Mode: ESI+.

dict(spectrum_id="F1", precursor_mz=391.3200, precursor_charge="1+", peaks=[(81.0701, 5, "C6H9+"), (95.0856, 7, "C7H11+"), (107.0856, 6, "C8H11+"), (119.0856, 8, "C9H11+"), (121.1012, 5, "C9H13+"), (133.1012, 9, "C10H13+"), (135.0805, 5, "C9H11O+"), (161.1326, 6, "C12H17+"), (163.1482, 4, "C12H19+"), (175.1483, 8, "C13H19+"), (179.1432, 6, "C12H19O+"), (191.1432, 10, "C13H19O+"), (331.2997, 30, "C23H39O+ loss of C2H4O2"), (359.2949, 100, "C24H39O2+ loss of CH4O")])
-> Composition C25H43O3+; not identified further. tR 11.7 min.

dict(spectrum_id="F2", precursor_mz=336.3262, precursor_charge="1+", peaks=[(81.0700, 74, "C6H9+"), (83.0857, 57, "C6H11+"), (93.0699, 13, "C7H9+"), (95.0857, 82, "C7H11+"), (97.1013, 43, "C7H13+"), (109.1013, 63, "C8H13+"), (111.1170, 12, "C8H15+"), (114.0915, 18, "C6H12NO+"), (121.1012, 35, "C9H13+"), (123.1171, 23, "C9H15+"), (135.1169, 36, "C10H15+"), (301.2894, 56, "C22H37+ loss of H2O + NH3"), (319.2996, 100, "C22H39O+ loss of NH3"), (336.3268, 61, "precursor")])
-> Ion C22H42NO+, likely [M+H]+ of C22H41NO; structure open. tR 11.8 min.

dict(spectrum_id="F3", precursor_mz=289.2525, precursor_charge="1+", peaks=[(105.0701, 14, "C8H9+ loss of C12H24O"), (109.1013, 24, "C8H13+ loss of C12H20O"), (133.1013, 30, "C10H13+ loss of C10H20O"), (147.1170, 23, "C11H15+ loss of C9H18O"), (149.1327, 43, "C11H17+ loss of C9H16O"), (159.1170, 78, "C12H15+ loss of C8H18O"), (161.1326, 13, "C12H17+ loss of C8H16O"), (173.1325, 22, "C13H17+ loss of C7H16O"), (175.1484, 22, "C13H19+ loss of C7H14O"), (179.1432, 18, "C12H19O+ loss of C8H14"), (187.1483, 13, "C14H19+ loss of C6H14O"), (201.1639, 50, "C15H21+ loss of C5H12O"), (257.2265, 100, "C19H29+ loss of CH4O"), (289.2522, 81, "precursor")])
-> Composition C20H33O+; not identified further. tR 11.8 min.

dict(spectrum_id="F4", precursor_mz=393.3005, precursor_charge="1+", peaks=[(81.0700, 8, "C6H9+"), (85.0650, 11, "C5H9O+"), (95.0855, 10, "C7H11+"), (149.1326, 24, "C11H17+"), (167.1433, 21, "C11H19O+"), (177.1275, 6, "C12H17O+"), (179.1434, 15, "C12H19O+"), (193.1225, 35, "C12H17O2+"), (205.1586, 17, "C14H21O+ loss of C10H20O3"), (245.1745, 39, "C13H25O4+ loss of C11H16"), (277.2160, 100, "C18H29O2+ loss of C6H12O2"), (333.2784, 7, "C22H37O2+ loss of C2H4O2"), (361.2715, 51), (393.2961, 25, "precursor")])
-> Composition C24H41O4+; not identified further. tR 11.8 min.

dict(spectrum_id="F5", precursor_mz=421.3319, precursor_charge="1+", peaks=[(81.0701, 7, "C6H9+"), (87.0806, 7, "C5H11O+"), (93.0700, 8, "C7H9+"), (95.0856, 8, "C7H11+"), (107.0856, 9, "C8H11+"), (109.1012, 5, "C8H13+"), (121.1013, 6, "C9H13+"), (135.0805, 18, "C9H11O+"), (149.1328, 5, "C11H17+"), (165.0911, 4, "C10H13O2+"), (177.1275, 23, "C12H17O+"), (191.1431, 5, "C13H19O+"), (209.1535, 6, "C13H21O2+"), (389.3055, 100, "C25H41O3+ loss of CH4O")])
-> Composition C26H45O4+; not identified further. tR 11.8 min.

dict(spectrum_id="F6", precursor_mz=462.3795, precursor_charge="1+", peaks=[(81.0700, 3), (83.0857, 6, "C6H11+"), (85.0650, 4, "C5H9O+"), (97.1011, 2), (109.1011, 3), (111.1169, 100, "C8H15+"), (123.1169, 8, "C9H15+"), (129.1275, 3), (141.1274, 19, "C9H17O+"), (199.1694, 28, "C12H23O2+"), (447.3512, 2)])
-> Best ion formula, uncertain: C25H52NO6+. tR 11.8 min.

dict(spectrum_id="F7", precursor_mz=405.3004, precursor_charge="1+", peaks=[(81.0712, 6), (85.0661, 13), (95.0868, 7), (107.0857, 4, "C8H11+"), (163.1483, 11, "C12H19+"), (173.1326, 6, "C13H17+"), (177.1275, 7, "C12H17O+"), (181.1588, 6, "C12H21O+"), (191.1068, 19, "C12H15O2+"), (203.1432, 11, "C14H19O+"), (259.1903, 14, "C14H27O4+ loss of C11H14"), (289.2161, 100, "C19H29O2+ loss of C6H12O2"), (373.2740, 23, "C24H37O3+ loss of CH4O"), (405.2966, 12, "precursor")])
-> Ion C25H41O4+, likely [M+H]+ of C25H40O4; structure open. tR 11.9 min.

dict(spectrum_id="F8", precursor_mz=384.3297, precursor_charge="1+", peaks=[(81.0701, 90, "C6H9+"), (83.0857, 62, "C6H11+"), (93.0700, 23, "C7H9+"), (95.0856, 99, "C7H11+"), (97.1013, 51, "C7H13+"), (109.1013, 67, "C8H13+"), (121.1014, 31, "C9H13+"), (123.1169, 39, "C9H15+"), (133.1013, 26, "C10H13+"), (135.1170, 30, "C10H15+"), (147.1170, 23, "C11H15+"), (301.2888, 55, "C22H37+ loss of CH9NOS"), (319.2997, 100, "C22H39O+ loss of CH7NS"), (336.3257, 54, "C22H42NO+ loss of CH4S")])
-> Ion C23H46NOS+, likely [M+H]+ of C23H45NOS; structure open. tR 11.9 min.

dict(spectrum_id="F9", precursor_mz=304.2996, precursor_charge="1+", peaks=[(80.0497, 17, "C5H6N+"), (85.1012, 1), (304.2997, 100, "precursor")])
-> [M]+ of C21H38N: Cetylpyridinium, CCCCCCCCCCCCCCCC[n+]1ccccc1, or an isomer much like it. tR 11.9 min.
Chance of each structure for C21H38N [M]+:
- Cetylpyridinium, CCCCCCCCCCCCCCCC[n+]1ccccc1, p=97%
- something else, p=3%

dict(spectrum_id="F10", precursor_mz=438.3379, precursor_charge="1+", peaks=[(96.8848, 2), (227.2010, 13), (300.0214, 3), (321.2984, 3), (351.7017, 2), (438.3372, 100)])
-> No confident match or formula. tR 11.9 min.

dict(spectrum_id="F11", precursor_mz=362.3271, precursor_charge="1+", peaks=[(75.0441, 2, "C3H7O2+"), (88.0758, 4, "C4H10NO+"), (90.9767, 4), (102.0914, 8, "C5H12NO+"), (120.1020, 20, "C5H14NO2+"), (132.1019, 3, "C6H14NO2+"), (158.9641, 3), (280.1360, 1), (318.3002, 2, "C18H40NO3+ loss of C2H4O"), (330.2214, 1), (344.3318, 1), (362.3266, 100, "precursor")])
-> Ion C20H44NO4+, likely [M]+ of C20H44NO4; structure open. tR 11.9 min.
Chance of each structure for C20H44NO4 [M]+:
- CCCCCCCCCCCCOCC(O)C[N+](C)(CCO)CCO, p=21%
- something else, p=79%

dict(spectrum_id="F12", precursor_mz=611.3927, precursor_charge="1+", peaks=[(81.0703, 1), (93.0700, 1), (111.1170, 1), (167.0553, 1), (311.2950, 2, "C20H39O2+"), (312.2985, 4), (356.0695, 1), (433.3134, 1), (463.3180, 14, "C29H44NaO3+ loss of C6H12O4"), (521.3615, 3), (523.3406, 4, "C31H48NaO5+ loss of C4H8O2"), (551.3708, 31, "C33H52NaO5+ loss of C2H4O2"), (575.3948, 1), (611.3931, 100, "precursor")])
-> Ion C35H56NaO7+, likely [M+Na]+ of C35H56O7; structure open. tR 11.9 min.

dict(spectrum_id="F13", precursor_mz=498.4159, precursor_charge="1+", peaks=[(81.0701, 49, "C6H9+"), (83.0858, 36, "C6H11+"), (93.0701, 47, "C7H9+"), (95.0856, 35, "C7H11+"), (97.1012, 31, "C7H13+"), (107.0856, 29, "C8H11+"), (109.1013, 42, "C8H13+"), (123.1170, 35, "C9H15+"), (133.1013, 100, "C10H13+"), (151.1119, 78, "C10H15O+"), (245.2265, 45, "C18H29+"), (263.2369, 43, "C18H31O+"), (299.2572, 37), (481.3895, 86, "C29H53O5+ loss of NH3")])
-> Ion C29H56NO5+, likely [M+NH4]+ of C29H52O5; structure open. tR 11.9 min.

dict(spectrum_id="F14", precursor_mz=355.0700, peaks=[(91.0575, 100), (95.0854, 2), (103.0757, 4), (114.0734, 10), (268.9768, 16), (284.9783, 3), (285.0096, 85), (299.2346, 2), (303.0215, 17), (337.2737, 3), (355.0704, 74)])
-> Unassigned. tR 12.0 min.

dict(spectrum_id="F15", precursor_mz=407.3160, precursor_charge="1+", peaks=[(81.0700, 6, "C6H9+"), (85.0650, 11, "C5H9O+"), (163.1482, 6, "C12H19+"), (179.1429, 3), (193.1221, 10, "C12H17O2+"), (205.1591, 7, "C14H21O+"), (259.1903, 8, "C14H27O4+ loss of C11H16"), (291.2318, 100, "C19H31O2+ loss of C6H12O2"), (323.2574, 2), (375.2905, 15, "C24H39O3+ loss of CH4O")])
-> Composition C25H43O4+; not identified further. tR 12.0 min.

dict(spectrum_id="F16", precursor_mz=500.4680, precursor_charge="1+", peaks=[(75.0448, 1, "C3H7O2+"), (81.0702, 1, "C6H9+"), (88.0757, 1, "C4H10NO+"), (95.0860, 1, "C7H11+"), (97.1017, 1, "C7H13+"), (102.0914, 19, "C5H12NO+"), (164.8512, 1), (277.9062, 1), (280.2687, 1), (293.9257, 1), (299.2579, 1, "C18H35O3+"), (300.2899, 11, "C18H38NO2+"), (473.1128, 1), (500.4689, 100, "precursor")])
-> Best ion formula, uncertain: C30H62NO4+. tR 12.2 min.

dict(spectrum_id="F17", precursor_mz=674.5577, precursor_charge="1+", peaks=[(81.0702, 15, "C6H9+"), (85.1012, 12, "C6H13+"), (93.0700, 13, "C7H9+"), (95.0857, 18, "C7H11+"), (113.0962, 21, "C7H13O+"), (121.1013, 17, "C9H13+"), (139.1118, 18, "C9H15O+"), (147.1167, 11, "C11H15+"), (165.1280, 18, "C11H17O+"), (217.1435, 17, "C11H21O4+"), (277.2162, 84, "C18H29O2+"), (295.2267, 60, "C18H31O3+"), (309.2421, 100, "C19H33O3+"), (327.2526, 17, "C19H35O4+")])
-> Ion C38H76NO8+, likely [M+NH4]+ of C38H72O8; structure open. tR 12.3 min.

dict(spectrum_id="F18", precursor_mz=356.3529, precursor_charge="1+", peaks=[(86.0966, 100, "C5H12N+"), (100.1122, 17, "C6H14N+"), (132.1020, 13, "C6H14NO2+"), (146.1177, 3)])
-> Ion C22H46NO2+, likely [M+H]+ of C22H45NO2; structure open. Class: Carboxylic acids and derivatives. tR 12.6 min.

dict(spectrum_id="F19", precursor_mz=536.5040, precursor_charge="1+", peaks=[(80.0497, 4), (81.0699, 4), (82.0652, 3), (93.0700, 3), (94.0652, 20, "C6H8N+"), (95.0854, 5, "C7H11+"), (96.0809, 4), (105.0696, 4), (119.0855, 4), (133.1011, 3), (250.2531, 5, "C17H32N+"), (262.2530, 100, "C18H32N+"), (280.2632, 19, "C18H34NO+"), (518.4924, 5, "C34H64NO2+ loss of H2O")])
-> Ion C34H66NO3+, likely [M+H]+ of C34H65NO3; structure open. tR 13.0 min.

dict(spectrum_id="F20", precursor_mz=356.3527, precursor_charge="1+", peaks=[(86.0966, 100, "C5H12N+"), (100.1122, 3), (118.0862, 3), (132.1020, 12, "C6H14NO2+"), (356.3517, 35, "precursor")])
-> Ion C22H46NO2+, likely [M+H]+ of C22H45NO2; structure open. Class: Carboxylic acids and derivatives. tR 13.1 min.

dict(spectrum_id="F21", precursor_mz=659.5134, precursor_charge="1+", peaks=[(79.0545, 8, "C6H7+"), (81.0701, 14, "C6H9+"), (83.0857, 7, "C6H11+"), (91.0543, 7, "C7H7+"), (93.0699, 6, "C7H9+"), (94.0652, 6, "C6H8N+"), (95.0856, 13, "C7H11+"), (97.1013, 8, "C7H13+"), (109.1013, 7, "C8H13+"), (119.0857, 7, "C9H11+"), (262.2530, 69, "C18H32N+"), (280.2635, 33, "C18H34NO+"), (500.4830, 92, "C34H62NO+ loss of C2H10NO5P"), (518.4935, 100, "C34H64NO2+ loss of C2H8NO4P")])
-> Ion C36H72N2O6P+, likely [M+H]+ of C36H71N2O6P; structure open. tR 13.1 min.

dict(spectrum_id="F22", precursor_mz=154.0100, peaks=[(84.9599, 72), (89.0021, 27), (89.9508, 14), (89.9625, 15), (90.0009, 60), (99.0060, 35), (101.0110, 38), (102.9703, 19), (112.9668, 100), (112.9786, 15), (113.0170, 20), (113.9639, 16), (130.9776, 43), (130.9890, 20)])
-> No annotation. tR 13.2 min.

dict(spectrum_id="F23", precursor_mz=352.2338, precursor_charge="1+", peaks=[(83.0858, 2), (89.0598, 4), (99.0441, 28, "C5H7O2+"), (101.0598, 34, "C5H9O2+"), (101.0962, 7, "C6H13O+"), (129.0547, 38, "C6H9O3+"), (173.0811, 100, "C8H13O4+ loss of C8H21NO3"), (189.1487, 14, "C10H21O3+ loss of C6H13NO4"), (264.9346, 10), (282.9449, 12), (287.9505, 5), (335.1469, 2)])
-> Ion C16H34NO7+, likely [M+NH4]+ of C16H30O7; structure open. tR 13.2 min.
Chance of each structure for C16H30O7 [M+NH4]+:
- CCCCOCCOCCOCCOC(=O)CCCC(=O)OC (in silico), p=18%
- something else, p=82%

dict(spectrum_id="F24", precursor_mz=392.2286, precursor_charge="1+", peaks=[(83.0493, 7, "C5H7O+"), (90.9767, 9), (111.0440, 44, "C6H7O2+"), (115.0755, 27, "C6H11O2+"), (129.0547, 21, "C6H9O3+"), (143.0704, 36, "C7H11O3+"), (149.0239, 12, "C8H5O3+"), (150.0271, 8), (161.0809, 45, "C7H13O4+"), (183.1019, 11, "C10H15O3+"), (215.1281, 100, "C11H19O4+ loss of C7H15NO4"), (232.9288, 8), (361.1891, 3), (375.1859, 4)])
-> Ion C18H34NO8+, likely [M+NH4]+ of C18H30O8; structure open. tR 13.2 min.
Chance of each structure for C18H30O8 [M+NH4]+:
- COC(=O)CCCCC(=O)OCCCCOC(=O)CCCCC(=O)OC, p=16%
- something else, p=84%

dict(spectrum_id="F25", precursor_mz=241.0686, precursor_charge="1+", peaks=[(95.0856, 22, "C7H11+ loss of C2H3NaO6"), (101.0597, 24, "C5H9O2+ loss of C4H5NaO4"), (107.0855, 24), (111.0440, 23, "C6H7O2+ loss of C3H7NaO4"), (121.1013, 24), (159.0655, 23, "C7H11O4+ loss of C2H3NaO2"), (163.0754, 29), (163.1122, 20), (167.0703, 21, "C9H11O3+ loss of H3NaO3"), (181.0475, 100, "C7H10NaO4+ loss of C2H4O2"), (181.0864, 23), (195.1014, 23), (223.1331, 21), (241.0682, 79, "precursor")])
-> Ion C9H14NaO6+, likely [M+Na]+ of C9H14O6; structure open. tR 14.8 min.
Chance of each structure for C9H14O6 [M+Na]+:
- triacetin, CC(=O)OCC(COC(C)=O)OC(C)=O, p=16%
- something else, p=84%

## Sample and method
Source given for the study: environmental samples
Instrument: Q Exactive
Study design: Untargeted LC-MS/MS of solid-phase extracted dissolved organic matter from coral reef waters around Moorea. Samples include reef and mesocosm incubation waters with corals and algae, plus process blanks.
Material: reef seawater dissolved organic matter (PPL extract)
Extract: solid-phase extraction (PPL)
Setting: coral reef, Moorea
Title: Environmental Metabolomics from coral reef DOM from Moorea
